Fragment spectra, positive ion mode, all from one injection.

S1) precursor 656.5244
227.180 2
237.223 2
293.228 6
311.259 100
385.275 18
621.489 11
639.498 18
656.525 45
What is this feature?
Main product ions: 639.498 C41H67O5+, 621.489 C41H65O4+, 385.275 C25H37O3+, 311.259 C19H35O3+, 293.228 C22H29+. DG 16:1_22:6, C41H66O5, [M+NH4]+; diacylglycerol by its class-specific fragments. Elutes at 7.0 min.

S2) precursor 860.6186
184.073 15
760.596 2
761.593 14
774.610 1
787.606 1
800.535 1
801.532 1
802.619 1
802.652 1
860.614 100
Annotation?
[M+H]+ of PC 42:7, C50H86NO8P (rule-based lipid annotation). Elutes at 7.1 min.

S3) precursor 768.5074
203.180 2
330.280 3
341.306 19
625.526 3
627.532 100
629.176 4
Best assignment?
No confident match or formula. Elutes at 7.1 min.

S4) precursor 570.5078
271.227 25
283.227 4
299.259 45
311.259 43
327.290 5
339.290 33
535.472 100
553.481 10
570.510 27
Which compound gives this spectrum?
Peaks explained: 535.472 C34H63O4+, 299.259 C18H35O3+. [M+NH4]+ of DG 31:1, C34H64O5 (rule-based lipid annotation). Elutes at 7.1 min.

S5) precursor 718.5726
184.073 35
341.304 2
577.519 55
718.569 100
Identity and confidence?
Level 3: PC O-32:1 | C40H80NO7P | [M+H]+. Elutes at 7.1 min.

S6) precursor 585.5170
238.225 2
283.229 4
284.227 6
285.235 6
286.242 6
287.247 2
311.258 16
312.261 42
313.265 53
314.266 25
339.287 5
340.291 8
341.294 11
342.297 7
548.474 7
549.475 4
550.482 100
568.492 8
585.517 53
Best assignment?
Ion formula C34H69N2O5+; adduct and structure open. This ion alone may not settle the call. Elutes at 7.1 min.

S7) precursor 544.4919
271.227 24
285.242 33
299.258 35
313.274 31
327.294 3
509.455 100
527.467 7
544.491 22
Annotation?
Assigned ions: 509.455 C32H61O4+, 299.258 C18H35O3+, 285.242 C17H33O3+. [M+NH4]+ of DG 29:0, C32H62O5 (rule-based lipid annotation). Elutes at 7.1 min.

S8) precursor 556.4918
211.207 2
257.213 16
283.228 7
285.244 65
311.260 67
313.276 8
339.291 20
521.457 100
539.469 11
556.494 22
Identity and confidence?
Assigned ions: 539.469 C33H63O5+, 521.457 C33H61O4+, 339.291 C21H39O3+, 311.260 C19H35O3+, 285.244 C17H33O3+, 257.213 C15H29O3+. Fragments are those of a diacylglycerol. Mass fits DG 14:0_16:1, C33H62O5, as [M+NH4]+. Elutes at 6.9 min.

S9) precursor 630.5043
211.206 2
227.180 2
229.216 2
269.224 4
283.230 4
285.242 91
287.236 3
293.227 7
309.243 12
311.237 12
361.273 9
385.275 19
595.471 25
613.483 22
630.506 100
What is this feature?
Fragments: 613.483 C39H65O5+, 595.471 C39H63O4+, 385.275 C25H37O3+, 285.242 C17H33O3+. Level 3: DG 36:6 | C39H64O5 | [M+NH4]+. Elutes at 6.9 min.

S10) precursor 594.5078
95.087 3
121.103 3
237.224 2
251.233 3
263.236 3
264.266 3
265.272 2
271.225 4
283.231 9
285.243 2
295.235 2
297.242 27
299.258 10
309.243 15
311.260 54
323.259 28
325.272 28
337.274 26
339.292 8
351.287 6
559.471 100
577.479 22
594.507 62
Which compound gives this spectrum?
Fragments are those of a diacylglycerol. Mass fits DG 33:3, C36H64O5, as [M+NH4]+. Only the total of carbons and double bonds is known. Elutes at 6.9 min.

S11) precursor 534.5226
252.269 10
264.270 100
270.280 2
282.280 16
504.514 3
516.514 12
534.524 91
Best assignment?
Assigned ions: 516.514 C35H66NO+, 282.280 C18H36NO+, 264.270 C18H34N+, 252.269 C17H34N+. Ion formula C35H68NO2+; adduct and structure open. Elutes at 7.1 min.

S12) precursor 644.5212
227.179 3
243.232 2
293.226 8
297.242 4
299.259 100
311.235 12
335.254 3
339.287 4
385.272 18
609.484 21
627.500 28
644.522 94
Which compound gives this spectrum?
Assigned ions: 627.500 C40H67O5+, 299.259 C18H35O3+. diacylglycerol; DG 15:0_22:6; C40H66O5; [M+NH4]+. Elutes at 7.1 min.

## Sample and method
Source: Homo sapiens
Method: positive mode QTOF
Material: cultured liver cells
Strain: Huh-7
Data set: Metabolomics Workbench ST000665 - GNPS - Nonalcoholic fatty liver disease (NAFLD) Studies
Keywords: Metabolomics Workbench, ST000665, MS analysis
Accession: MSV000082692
